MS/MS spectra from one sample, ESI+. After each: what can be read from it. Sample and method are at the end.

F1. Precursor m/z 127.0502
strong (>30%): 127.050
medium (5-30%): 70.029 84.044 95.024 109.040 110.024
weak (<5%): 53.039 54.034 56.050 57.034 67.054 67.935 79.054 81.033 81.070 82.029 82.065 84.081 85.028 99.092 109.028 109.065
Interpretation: Composition C5H7N2O2+; not identified further. Class: Diazines. Estimated probability 1.00. Eluted at 1.3 min.

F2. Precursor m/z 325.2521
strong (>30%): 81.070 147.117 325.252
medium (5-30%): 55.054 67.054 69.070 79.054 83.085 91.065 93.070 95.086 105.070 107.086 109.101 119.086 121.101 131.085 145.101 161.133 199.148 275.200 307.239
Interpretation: Composition C23H33O+; not identified further. Estimated probability 0.99. Eluted at 6.5 min.

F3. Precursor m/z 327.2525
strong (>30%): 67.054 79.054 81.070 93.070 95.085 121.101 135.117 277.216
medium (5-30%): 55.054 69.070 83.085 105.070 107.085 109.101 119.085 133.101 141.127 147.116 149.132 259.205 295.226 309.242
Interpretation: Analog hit: FA 18:1;O2 | [M+H]+ | delta +12.0000 | +C. So [M+H]+ of C19H34O4. Treat the relationship as a lead only. Eluted at 6.8 min.

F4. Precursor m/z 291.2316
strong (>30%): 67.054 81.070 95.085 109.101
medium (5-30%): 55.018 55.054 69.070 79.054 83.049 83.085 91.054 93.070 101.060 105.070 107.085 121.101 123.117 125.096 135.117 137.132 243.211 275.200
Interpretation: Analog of FA 18:3 methyl ester; mass difference -2.0157, -H2. That gives C19H30O2 ([M+H]+). Most simply two fewer hydrogens (one more ring or double bond), position undetermined. The link is tentative. Eluted at 7.7 min.

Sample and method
Organism or sample type: Mus musculus
MS platform: Q Exactive
Genotype: Baat knockout
Material: feces
Extract: 70% methanol
Title: BAAT knockout mouse metabolome
